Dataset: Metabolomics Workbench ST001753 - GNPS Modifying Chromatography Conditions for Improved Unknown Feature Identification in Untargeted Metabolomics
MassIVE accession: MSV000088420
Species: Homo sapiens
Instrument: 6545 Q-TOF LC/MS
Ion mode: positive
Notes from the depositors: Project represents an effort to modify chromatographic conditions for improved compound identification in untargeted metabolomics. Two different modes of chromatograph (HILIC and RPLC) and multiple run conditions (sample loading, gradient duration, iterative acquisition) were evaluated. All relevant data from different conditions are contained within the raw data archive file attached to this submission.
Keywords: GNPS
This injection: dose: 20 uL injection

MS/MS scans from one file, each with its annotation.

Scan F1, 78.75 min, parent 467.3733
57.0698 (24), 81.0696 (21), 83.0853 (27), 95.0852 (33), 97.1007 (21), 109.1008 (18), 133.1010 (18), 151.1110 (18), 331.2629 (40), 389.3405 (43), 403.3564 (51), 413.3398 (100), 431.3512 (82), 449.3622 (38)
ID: Tentative composition C28H51O5+. Estimated probability 0.80.
Peak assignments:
449.3622 C28H49O4+ (loss of H2O)
431.3512 C28H47O3+ (loss of 2 H2O)
413.3398 C28H45O2+ (loss of 3 H2O)
403.3564 C27H47O2+ (loss of CH2O2 + H2O)
389.3405 C26H45O2+ (loss of C2H6O3)
151.1110 C10H15O+
133.1010 C10H13+
109.1008 C8H13+
97.1007 C7H13+
95.0852 C7H11+
83.0853 C6H11+
81.0696 C6H9+
57.0698 C4H9+

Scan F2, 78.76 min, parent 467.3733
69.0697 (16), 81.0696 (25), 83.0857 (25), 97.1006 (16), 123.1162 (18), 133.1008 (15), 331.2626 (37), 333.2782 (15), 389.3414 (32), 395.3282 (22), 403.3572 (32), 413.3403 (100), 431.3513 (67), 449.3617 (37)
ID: Tentative composition C28H51O5+. Estimated probability 0.52.
Peak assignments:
449.3617 C28H49O4+ (loss of H2O)
431.3513 C28H47O3+ (loss of 2 H2O)
413.3403 C28H45O2+ (loss of 3 H2O)
403.3572 C27H47O2+ (loss of CH2O2 + H2O)
389.3414 C26H45O2+ (loss of C2H6O3)
333.2782 C22H37O2+ (loss of C6H14O3)
133.1008 C10H13+
123.1162 C9H15+
97.1006 C7H13+
83.0857 C6H11+
81.0696 C6H9+
69.0697 C5H9+

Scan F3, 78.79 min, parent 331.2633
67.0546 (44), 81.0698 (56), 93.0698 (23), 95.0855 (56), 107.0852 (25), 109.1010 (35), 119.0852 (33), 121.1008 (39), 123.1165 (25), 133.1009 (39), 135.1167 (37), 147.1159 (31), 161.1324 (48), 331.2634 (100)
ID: The ion is C22H35O2+. Estimated probability 1.00.
Peak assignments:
331.2634 C22H35O2+ precursor
161.1324 C12H17+ (loss of C10H18O2)
147.1159 C11H15+ (loss of C11H20O2)
135.1167 C10H15+ (loss of C12H20O2)
133.1009 C10H13+ (loss of C12H22O2)
123.1165 C9H15+
121.1008 C9H13+
119.0852 C9H11+
109.1010 C8H13+
107.0852 C8H11+
95.0855 C7H11+
93.0698 C7H9+
81.0698 C6H9+
67.0546 C5H7+

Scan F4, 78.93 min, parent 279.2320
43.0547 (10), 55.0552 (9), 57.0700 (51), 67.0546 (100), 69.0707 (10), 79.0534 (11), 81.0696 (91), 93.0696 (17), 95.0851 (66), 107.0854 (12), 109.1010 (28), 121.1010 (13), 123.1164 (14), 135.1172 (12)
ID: The ion is C18H31O2+. Likely class: Fatty Acyls. Estimated probability 1.00.
Peak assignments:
135.1172 C10H15+ (loss of C8H16O2)
123.1164 C9H15+ (loss of C9H16O2)
121.1010 C9H13+ (loss of C9H18O2)
109.1010 C8H13+ (loss of C10H18O2)
107.0854 C8H11+ (loss of C10H20O2)
95.0851 C7H11+ (loss of C11H20O2)
93.0696 C7H9+ (loss of C11H22O2)
81.0696 C6H9+ (loss of C12H22O2)
79.0534 C6H7+
69.0707 C5H9+
67.0546 C5H7+
57.0700 C4H9+
43.0547 C3H7+

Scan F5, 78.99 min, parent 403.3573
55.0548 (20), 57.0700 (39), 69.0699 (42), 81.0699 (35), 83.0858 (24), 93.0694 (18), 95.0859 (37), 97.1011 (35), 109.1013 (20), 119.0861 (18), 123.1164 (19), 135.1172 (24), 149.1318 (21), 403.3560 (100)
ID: The ion is C27H47O2+. Estimated probability 1.00.
Peak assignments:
403.3560 C27H47O2+ precursor
149.1318 C11H17+
135.1172 C10H15+
123.1164 C9H15+
119.0861 C9H11+
109.1013 C8H13+
97.1011 C7H13+
95.0859 C7H11+
93.0694 C7H9+
83.0858 C6H11+
81.0699 C6H9+
69.0699 C5H9+
57.0700 C4H9+
55.0548 C4H7+

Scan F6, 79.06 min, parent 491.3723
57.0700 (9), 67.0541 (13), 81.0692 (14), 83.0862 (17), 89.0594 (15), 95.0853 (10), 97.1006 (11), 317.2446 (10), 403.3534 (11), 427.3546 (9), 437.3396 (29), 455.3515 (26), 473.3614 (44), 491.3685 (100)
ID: Unassigned.

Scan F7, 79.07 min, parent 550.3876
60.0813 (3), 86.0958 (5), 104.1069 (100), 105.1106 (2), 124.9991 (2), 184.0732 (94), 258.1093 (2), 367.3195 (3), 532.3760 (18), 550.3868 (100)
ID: LPC 20:1, C28H56NO7P, [M+H]+; lysophosphatidylcholine by its class-specific fragments.
Peak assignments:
550.3868 C28H57NO7P+ precursor
532.3760 C28H55NO6P+ (loss of H2O)
184.0732 C5H15NO4P+
104.1069 C5H14NO+
86.0958 C5H12N+

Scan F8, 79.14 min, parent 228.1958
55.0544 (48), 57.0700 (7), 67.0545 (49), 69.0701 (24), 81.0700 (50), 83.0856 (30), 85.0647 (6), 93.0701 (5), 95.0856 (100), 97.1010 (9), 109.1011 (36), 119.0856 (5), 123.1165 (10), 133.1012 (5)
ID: The ion is C13H26NO2+. Estimated probability 1.00.
Peak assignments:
133.1012 C10H13+ (loss of C3H13NO2)
123.1165 C9H15+ (loss of C4H11NO2)
119.0856 C9H11+ (loss of C4H15NO2)
109.1011 C8H13+ (loss of C5H13NO2)
97.1010 C7H13+ (loss of C6H13NO2)
95.0856 C7H11+ (loss of C6H15NO2)
93.0701 C7H9+ (loss of C6H17NO2)
85.0647 C5H9O+ (loss of C8H17NO)
83.0856 C6H11+ (loss of C7H15NO2)
81.0700 C6H9+ (loss of C7H17NO2)
69.0701 C5H9+ (loss of C8H17NO2)
67.0545 C5H7+ (loss of C8H19NO2)
57.0700 C4H9+ (loss of C9H17NO2)
55.0544 C4H7+ (loss of C9H19NO2)

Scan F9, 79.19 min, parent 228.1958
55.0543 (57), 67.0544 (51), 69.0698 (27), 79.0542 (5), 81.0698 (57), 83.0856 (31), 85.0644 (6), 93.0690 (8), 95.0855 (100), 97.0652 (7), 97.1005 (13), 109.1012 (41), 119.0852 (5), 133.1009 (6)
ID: The ion is C13H26NO2+. Estimated probability 1.00.
Peak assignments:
133.1009 C10H13+ (loss of C3H13NO2)
119.0852 C9H11+ (loss of C4H15NO2)
109.1012 C8H13+ (loss of C5H13NO2)
97.1005 C7H13+ (loss of C6H13NO2)
97.0652 C6H9O+ (loss of C7H17NO)
95.0855 C7H11+ (loss of C6H15NO2)
93.0690 C7H9+ (loss of C6H17NO2)
85.0644 C5H9O+ (loss of C8H17NO)
83.0856 C6H11+ (loss of C7H15NO2)
81.0698 C6H9+ (loss of C7H17NO2)
79.0542 C6H7+ (loss of C7H19NO2)
69.0698 C5H9+ (loss of C8H17NO2)
67.0544 C5H7+ (loss of C8H19NO2)
55.0543 C4H7+ (loss of C9H19NO2)

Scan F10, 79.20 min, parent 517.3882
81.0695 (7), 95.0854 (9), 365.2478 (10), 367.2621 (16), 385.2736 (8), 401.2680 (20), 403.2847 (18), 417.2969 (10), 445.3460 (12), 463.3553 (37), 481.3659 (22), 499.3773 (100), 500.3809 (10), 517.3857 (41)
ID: Tentative composition C32H53O5+. This ion alone may not settle the call. Estimated probability 0.79.
Peak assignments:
517.3857 C32H53O5+ precursor
499.3773 C32H51O4+ (loss of H2O)
481.3659 C32H49O3+ (loss of 2 H2O)
463.3553 C32H47O2+ (loss of 3 H2O)
445.3460 C32H45O+ (loss of H8O4)
403.2847 C25H39O4+ (loss of C7H14O)
401.2680 C25H37O4+ (loss of C7H16O)
385.2736 C25H37O3+ (loss of C7H16O2)
95.0854 C7H11+
81.0695 C6H9+

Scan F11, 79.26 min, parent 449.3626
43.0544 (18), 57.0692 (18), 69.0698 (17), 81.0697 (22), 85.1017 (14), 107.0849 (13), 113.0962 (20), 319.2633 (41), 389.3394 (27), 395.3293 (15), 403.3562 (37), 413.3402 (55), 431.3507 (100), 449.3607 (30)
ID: The ion is C28H49O4+. Estimated probability 1.00.
Peak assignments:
449.3607 C28H49O4+ precursor
431.3507 C28H47O3+ (loss of H2O)
413.3402 C28H45O2+ (loss of 2 H2O)
403.3562 C27H47O2+ (loss of CH2O2)
395.3293 C28H43O+ (loss of 3 H2O)
319.2633 C21H35O2+ (loss of C7H14O2)
113.0962 C7H13O+
107.0849 C8H11+
85.1017 C6H13+
81.0697 C6H9+
69.0698 C5H9+
57.0692 C4H9+
43.0544 C3H7+

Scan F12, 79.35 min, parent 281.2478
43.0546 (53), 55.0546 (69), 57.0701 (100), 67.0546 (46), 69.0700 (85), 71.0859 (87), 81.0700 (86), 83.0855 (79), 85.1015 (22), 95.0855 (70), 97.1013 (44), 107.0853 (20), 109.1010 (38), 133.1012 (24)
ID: The ion is C18H33O2+. Estimated probability 1.00.
Peak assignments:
133.1012 C10H13+ (loss of C8H20O2)
109.1010 C8H13+ (loss of C10H20O2)
107.0853 C8H11+ (loss of C10H22O2)
97.1013 C7H13+ (loss of C11H20O2)
95.0855 C7H11+ (loss of C11H22O2)
85.1015 C6H13+ (loss of C12H20O2)
83.0855 C6H11+ (loss of C12H22O2)
81.0700 C6H9+
71.0859 C5H11+
69.0700 C5H9+
67.0546 C5H7+
57.0701 C4H9+
55.0546 C4H7+
43.0546 C3H7+

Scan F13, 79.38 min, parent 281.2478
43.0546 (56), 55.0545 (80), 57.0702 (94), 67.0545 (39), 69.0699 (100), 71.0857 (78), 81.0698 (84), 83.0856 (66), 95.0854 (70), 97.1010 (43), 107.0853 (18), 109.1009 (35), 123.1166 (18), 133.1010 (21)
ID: The ion is C18H33O2+. Estimated probability 1.00.
Peak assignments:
133.1010 C10H13+ (loss of C8H20O2)
123.1166 C9H15+ (loss of C9H18O2)
109.1009 C8H13+ (loss of C10H20O2)
107.0853 C8H11+ (loss of C10H22O2)
97.1010 C7H13+ (loss of C11H20O2)
95.0854 C7H11+ (loss of C11H22O2)
83.0856 C6H11+ (loss of C12H22O2)
81.0698 C6H9+
71.0857 C5H11+
69.0699 C5H9+
67.0545 C5H7+
57.0702 C4H9+
55.0545 C4H7+
43.0546 C3H7+

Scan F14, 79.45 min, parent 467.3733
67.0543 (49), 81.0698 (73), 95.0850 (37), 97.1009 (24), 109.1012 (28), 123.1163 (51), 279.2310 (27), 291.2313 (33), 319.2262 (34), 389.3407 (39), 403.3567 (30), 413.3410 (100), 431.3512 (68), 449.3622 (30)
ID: The ion is C28H51O5+. Estimated probability 0.97.
Peak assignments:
449.3622 C28H49O4+ (loss of H2O)
431.3512 C28H47O3+ (loss of 2 H2O)
413.3410 C28H45O2+ (loss of 3 H2O)
403.3567 C27H47O2+ (loss of CH2O2 + H2O)
389.3407 C26H45O2+ (loss of C2H6O3)
291.2313 C19H31O2+ (loss of C9H20O3)
279.2310 C18H31O2+ (loss of C10H20O3)
123.1163 C9H15+
109.1012 C8H13+
97.1009 C7H13+
95.0850 C7H11+
81.0698 C6H9+
67.0543 C5H7+

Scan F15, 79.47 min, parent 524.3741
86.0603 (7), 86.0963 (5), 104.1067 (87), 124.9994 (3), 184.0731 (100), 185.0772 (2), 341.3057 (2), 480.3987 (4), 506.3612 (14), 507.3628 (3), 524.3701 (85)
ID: Level 4: C33H50NO4+.
Peak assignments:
524.3701 C33H50NO4+ precursor
506.3612 C33H48NO3+ (loss of H2O)
184.0731 C9H12O4+•
104.1067 C5H14NO+
86.0963 C5H12N+
86.0603 C4H8NO+

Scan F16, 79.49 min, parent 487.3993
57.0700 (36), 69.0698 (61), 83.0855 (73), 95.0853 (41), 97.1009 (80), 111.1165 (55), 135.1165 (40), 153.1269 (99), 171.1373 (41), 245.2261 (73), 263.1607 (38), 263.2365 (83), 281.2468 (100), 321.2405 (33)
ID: Ion C28H55O6+, likely [M+H]+ of C28H54O6; structure open. Estimated probability 0.98.
Peak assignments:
281.2468 C18H33O2+
263.2365 C18H31O+
245.2261 C18H29+
171.1373 C10H19O2+
153.1269 C10H17O+
135.1165 C10H15+
111.1165 C8H15+
97.1009 C7H13+
95.0853 C7H11+
83.0855 C6H11+
69.0698 C5H9+
57.0700 C4H9+
Chance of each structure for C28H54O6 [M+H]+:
14% CCCCCCCCC(O)C(CCCCCCCC(=O)O)OC(=O)CC(C)CCCC(C)(C)O
8% CCCCCCCCC(OC(=O)CC(C)CCCC(C)(C)O)C(O)CCCCCCCC(=O)O
78% something else

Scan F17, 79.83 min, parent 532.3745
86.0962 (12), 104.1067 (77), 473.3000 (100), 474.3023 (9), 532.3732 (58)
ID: [M+Na]+ of LPC O-18:0, C26H56NO6P; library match, given at the level the spectrum supports.
Peak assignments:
532.3732 C26H56NNaO6P+ precursor
473.3000 C23H47NaO6P+ (loss of C3H9N)
104.1067 C5H14NO+
86.0962 C5H12N+

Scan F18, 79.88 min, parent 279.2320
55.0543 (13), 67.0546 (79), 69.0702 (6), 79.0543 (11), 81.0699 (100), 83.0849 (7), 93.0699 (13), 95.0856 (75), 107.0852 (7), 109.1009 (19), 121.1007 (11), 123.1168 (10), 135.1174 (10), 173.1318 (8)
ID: The ion is C18H31O2+. Estimated probability 1.00.
Peak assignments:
135.1174 C10H15+ (loss of C8H16O2)
123.1168 C9H15+ (loss of C9H16O2)
121.1007 C9H13+ (loss of C9H18O2)
109.1009 C8H13+ (loss of C10H18O2)
107.0852 C8H11+ (loss of C10H20O2)
95.0856 C7H11+ (loss of C11H20O2)
93.0699 C7H9+ (loss of C11H22O2)
83.0849 C6H11+ (loss of C12H20O2)
81.0699 C6H9+ (loss of C12H22O2)
79.0543 C6H7+
69.0702 C5H9+
67.0546 C5H7+
55.0543 C4H7+

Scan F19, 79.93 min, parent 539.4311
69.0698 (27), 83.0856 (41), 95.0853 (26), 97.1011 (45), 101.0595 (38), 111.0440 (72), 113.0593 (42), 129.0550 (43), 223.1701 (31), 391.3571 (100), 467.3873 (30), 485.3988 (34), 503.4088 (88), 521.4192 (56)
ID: Formula only (level 4): C32H58O6, [M+H]+.
Peak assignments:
521.4192 C32H57O5+ (loss of H2O)
503.4088 C32H55O4+ (loss of 2 H2O)
485.3988 C32H53O3+ (loss of 3 H2O)
467.3873 C32H51O2+ (loss of H8O4)
391.3571 C26H47O2+ (loss of C6H12O4)
129.0550 C6H9O3+
113.0593 C6H9O2+
111.0440 C6H7O2+
101.0595 C5H9O2+
97.1011 C7H13+
95.0853 C7H11+
83.0856 C6H11+
69.0698 C5H9+

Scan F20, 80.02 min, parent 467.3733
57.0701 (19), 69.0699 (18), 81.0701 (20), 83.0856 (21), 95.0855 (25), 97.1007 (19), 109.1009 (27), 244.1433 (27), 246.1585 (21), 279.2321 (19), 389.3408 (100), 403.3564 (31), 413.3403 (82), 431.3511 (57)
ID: The ion is C28H51O5+. Estimated probability 0.99.
Peak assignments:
431.3511 C28H47O3+ (loss of 2 H2O)
413.3403 C28H45O2+ (loss of 3 H2O)
403.3564 C27H47O2+ (loss of CH2O2 + H2O)
389.3408 C26H45O2+ (loss of C2H6O3)
279.2321 C18H31O2+ (loss of C10H20O3)
109.1009 C8H13+
97.1007 C7H13+
95.0855 C7H11+
83.0856 C6H11+
81.0701 C6H9+
69.0699 C5H9+
57.0701 C4H9+

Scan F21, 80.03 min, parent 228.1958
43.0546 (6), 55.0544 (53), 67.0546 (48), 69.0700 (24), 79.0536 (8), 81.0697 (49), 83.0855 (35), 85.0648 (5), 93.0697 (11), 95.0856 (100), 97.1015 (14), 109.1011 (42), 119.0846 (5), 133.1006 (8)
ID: The ion is C13H26NO2+. Estimated probability 1.00.
Peak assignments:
133.1006 C10H13+ (loss of C3H13NO2)
119.0846 C9H11+ (loss of C4H15NO2)
109.1011 C8H13+ (loss of C5H13NO2)
97.1015 C7H13+ (loss of C6H13NO2)
95.0856 C7H11+ (loss of C6H15NO2)
93.0697 C7H9+ (loss of C6H17NO2)
85.0648 C5H9O+ (loss of C8H17NO)
83.0855 C6H11+ (loss of C7H15NO2)
81.0697 C6H9+ (loss of C7H17NO2)
79.0536 C6H7+ (loss of C7H19NO2)
69.0700 C5H9+ (loss of C8H17NO2)
67.0546 C5H7+ (loss of C8H19NO2)
55.0544 C4H7+ (loss of C9H19NO2)
43.0546 C3H7+ (loss of C10H19NO2)

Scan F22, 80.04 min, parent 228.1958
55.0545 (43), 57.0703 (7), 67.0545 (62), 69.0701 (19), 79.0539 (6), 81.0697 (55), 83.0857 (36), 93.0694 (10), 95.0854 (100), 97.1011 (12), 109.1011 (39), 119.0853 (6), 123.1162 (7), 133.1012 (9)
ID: The ion is C13H26NO2+. Estimated probability 1.00.
Peak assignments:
133.1012 C10H13+ (loss of C3H13NO2)
123.1162 C9H15+ (loss of C4H11NO2)
119.0853 C9H11+ (loss of C4H15NO2)
109.1011 C8H13+ (loss of C5H13NO2)
97.1011 C7H13+ (loss of C6H13NO2)
95.0854 C7H11+ (loss of C6H15NO2)
93.0694 C7H9+ (loss of C6H17NO2)
83.0857 C6H11+ (loss of C7H15NO2)
81.0697 C6H9+ (loss of C7H17NO2)
79.0539 C6H7+ (loss of C7H19NO2)
69.0701 C5H9+ (loss of C8H17NO2)
67.0545 C5H7+ (loss of C8H19NO2)
57.0703 C4H9+ (loss of C9H17NO2)
55.0545 C4H7+ (loss of C9H19NO2)

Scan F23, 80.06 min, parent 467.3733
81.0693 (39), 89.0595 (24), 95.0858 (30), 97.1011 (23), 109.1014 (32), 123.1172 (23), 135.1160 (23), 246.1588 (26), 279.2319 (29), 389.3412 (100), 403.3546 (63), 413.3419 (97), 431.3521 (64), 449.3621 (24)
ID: Ion C28H51O5+, likely [M+H]+ of C28H50O5; structure open. Estimated probability 0.82.
Peak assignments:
449.3621 C28H49O4+ (loss of H2O)
431.3521 C28H47O3+ (loss of 2 H2O)
413.3419 C28H45O2+ (loss of 3 H2O)
389.3412 C26H45O2+ (loss of C2H6O3)
279.2319 C18H31O2+ (loss of C10H20O3)
135.1160 C10H15+
123.1172 C9H15+
109.1014 C8H13+
97.1011 C7H13+
95.0858 C7H11+
81.0693 C6H9+

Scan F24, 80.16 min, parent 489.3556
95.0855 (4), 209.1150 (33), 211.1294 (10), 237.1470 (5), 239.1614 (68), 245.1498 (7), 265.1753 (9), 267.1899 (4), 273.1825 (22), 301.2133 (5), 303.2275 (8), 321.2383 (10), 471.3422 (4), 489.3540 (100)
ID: Unknown.

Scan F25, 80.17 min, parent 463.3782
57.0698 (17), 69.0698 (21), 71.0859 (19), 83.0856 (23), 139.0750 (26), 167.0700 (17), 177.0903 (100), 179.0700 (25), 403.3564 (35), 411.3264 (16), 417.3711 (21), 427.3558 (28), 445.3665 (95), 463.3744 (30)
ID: The ion is C29H51O4+. Estimated probability 1.00.
Peak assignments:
463.3744 C29H51O4+ precursor
445.3665 C29H49O3+ (loss of H2O)
427.3558 C29H47O2+ (loss of 2 H2O)
417.3711 C28H49O2+ (loss of CH2O2)
411.3264 C28H43O2+ (loss of CH8O2)
403.3564 C27H47O2+ (loss of C2H4O2)
179.0700 C10H11O3+
177.0903 C11H13O2+
167.0700 C9H11O3+
139.0750 C8H11O2+
83.0856 C6H11+
71.0859 C5H11+
69.0698 C5H9+
57.0698 C4H9+

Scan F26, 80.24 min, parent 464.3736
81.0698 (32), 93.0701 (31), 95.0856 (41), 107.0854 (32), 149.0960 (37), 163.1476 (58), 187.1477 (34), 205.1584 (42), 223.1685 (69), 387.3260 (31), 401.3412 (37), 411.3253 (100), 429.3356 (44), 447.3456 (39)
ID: The ion is C28H50NO4+. Estimated probability 0.92.
Peak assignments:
447.3456 C28H47O4+ (loss of NH3)
429.3356 C28H45O3+ (loss of H2O + NH3)
411.3253 C28H43O2+ (loss of 2 H2O + NH3)
401.3412 C27H45O2+ (loss of CH5NO2)
387.3260 C26H43O2+ (loss of C2H7NO2)
223.1685 C14H23O2+
205.1584 C14H21O+
187.1477 C14H19+
163.1476 C12H19+
149.0960 C10H13O+
107.0854 C8H11+
95.0856 C7H11+
93.0701 C7H9+
81.0698 C6H9+

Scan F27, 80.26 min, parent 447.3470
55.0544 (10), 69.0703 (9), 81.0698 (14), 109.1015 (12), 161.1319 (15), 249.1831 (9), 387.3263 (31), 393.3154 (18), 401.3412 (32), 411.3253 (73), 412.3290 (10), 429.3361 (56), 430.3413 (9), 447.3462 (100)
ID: The ion is C28H47O4+. Estimated probability 0.97.
Peak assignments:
447.3462 C28H47O4+ precursor
429.3361 C28H45O3+ (loss of H2O)
411.3253 C28H43O2+ (loss of 2 H2O)
401.3412 C27H45O2+ (loss of CH2O2)
393.3154 C28H41O+ (loss of 3 H2O)
387.3263 C26H43O2+ (loss of C2H4O2)
161.1319 C12H17+
109.1015 C8H13+
81.0698 C6H9+
69.0703 C5H9+
55.0544 C4H7+

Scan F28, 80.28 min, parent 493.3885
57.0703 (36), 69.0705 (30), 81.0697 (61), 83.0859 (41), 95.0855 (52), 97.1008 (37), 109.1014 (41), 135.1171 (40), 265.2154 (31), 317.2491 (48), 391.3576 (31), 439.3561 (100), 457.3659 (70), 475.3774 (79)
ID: Tentative composition C30H53O5+. Estimated probability 0.87.
Peak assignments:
475.3774 C30H51O4+ (loss of H2O)
457.3659 C30H49O3+ (loss of 2 H2O)
439.3561 C30H47O2+ (loss of 3 H2O)
391.3576 C26H47O2+ (loss of C4H6O3)
265.2154 C17H29O2+
135.1171 C10H15+
109.1014 C8H13+
97.1008 C7H13+
95.0855 C7H11+
83.0859 C6H11+
81.0697 C6H9+
69.0705 C5H9+
57.0703 C4H9+

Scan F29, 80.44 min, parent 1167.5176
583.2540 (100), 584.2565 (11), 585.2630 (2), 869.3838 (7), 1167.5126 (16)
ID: Not annotated.

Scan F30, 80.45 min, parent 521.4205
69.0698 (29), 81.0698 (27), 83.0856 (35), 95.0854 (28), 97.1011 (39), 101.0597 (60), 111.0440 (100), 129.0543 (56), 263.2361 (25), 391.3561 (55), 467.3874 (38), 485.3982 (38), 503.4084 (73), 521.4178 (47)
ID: Level 4: C32H57O5+.
Peak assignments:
521.4178 C32H57O5+ precursor
503.4084 C32H55O4+ (loss of H2O)
485.3982 C32H53O3+ (loss of 2 H2O)
467.3874 C32H51O2+ (loss of 3 H2O)
391.3561 C26H47O2+ (loss of C6H10O3)
263.2361 C18H31O+
129.0543 C6H9O3+
111.0440 C6H7O2+
101.0597 C5H9O2+
97.1011 C7H13+
95.0854 C7H11+
83.0856 C6H11+
81.0698 C6H9+
69.0698 C5H9+

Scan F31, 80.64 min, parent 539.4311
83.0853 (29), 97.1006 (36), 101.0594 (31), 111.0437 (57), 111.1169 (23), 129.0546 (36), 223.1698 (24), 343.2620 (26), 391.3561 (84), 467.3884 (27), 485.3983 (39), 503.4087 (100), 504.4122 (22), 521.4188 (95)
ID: Tentative composition C32H59O6+. Estimated probability 0.64.
Peak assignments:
521.4188 C32H57O5+ (loss of H2O)
503.4087 C32H55O4+ (loss of 2 H2O)
485.3983 C32H53O3+ (loss of 3 H2O)
467.3884 C32H51O2+ (loss of H8O4)
391.3561 C26H47O2+ (loss of C6H12O4)
223.1698 C14H23O2+
129.0546 C6H9O3+
111.1169 C8H15+
111.0437 C6H7O2+
101.0594 C5H9O2+
97.1006 C7H13+
83.0853 C6H11+

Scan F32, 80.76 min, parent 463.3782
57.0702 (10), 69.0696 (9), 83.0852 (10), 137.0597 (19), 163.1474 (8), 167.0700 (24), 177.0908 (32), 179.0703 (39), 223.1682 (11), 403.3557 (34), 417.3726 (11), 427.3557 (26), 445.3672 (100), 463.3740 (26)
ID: Ion C29H51O4+, likely [M+H]+ of C29H50O4; structure open. Estimated probability 0.91.
Peak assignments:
463.3740 C29H51O4+ precursor
445.3672 C29H49O3+ (loss of H2O)
427.3557 C29H47O2+ (loss of 2 H2O)
417.3726 C28H49O2+ (loss of CH2O2)
403.3557 C27H47O2+ (loss of C2H4O2)
223.1682 C14H23O2+
179.0703 C10H11O3+
177.0908 C11H13O2+
167.0700 C9H11O3+
163.1474 C12H19+
137.0597 C8H9O2+
83.0852 C6H11+
69.0696 C5H9+
57.0702 C4H9+
Chance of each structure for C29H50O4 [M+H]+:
22% Alpha-Tocospiro A, CC(=O)C1(O)C(C)=C(C)C(=O)C12CCC(C)(CCCC(C)CCCC(C)CCCC(C)C)O2
19% CC(=O)C12OC(C)(CCCC(C)CCCC(C)CCCC(C)C)CCC1(O)C(=O)C(C)=C2C
10% CC1=C(C)C(=O)C2(CCC(C)(O)CCCC(C)CCCC(C)CCCC(C)C)OC2(C)C1=O
5% CC1=C(CCC(C)(O)CCCC(C)CCCC(C)CCCC(C)C)C(=O)C2(C)OC2(C)C1=O
5% CC1=C2CCC(C)(CCCC(C)CCCC(C)CCCC(C)C)OC23OC3(C)C(C)(O)C1=O
39% something else

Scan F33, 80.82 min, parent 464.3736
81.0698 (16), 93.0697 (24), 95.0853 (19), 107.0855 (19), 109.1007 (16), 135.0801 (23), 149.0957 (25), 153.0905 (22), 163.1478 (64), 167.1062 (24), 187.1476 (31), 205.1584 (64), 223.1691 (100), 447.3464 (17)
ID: Tentative composition C28H50NO4+. Estimated probability 0.89.
Peak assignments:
447.3464 C28H47O4+ (loss of NH3)
223.1691 C14H23O2+
205.1584 C14H21O+
187.1476 C14H19+
167.1062 C10H15O2+
163.1478 C12H19+
153.0905 C9H13O2+
149.0957 C10H13O+
135.0801 C9H11O+
109.1007 C8H13+
107.0855 C8H11+
95.0853 C7H11+
93.0697 C7H9+
81.0698 C6H9+
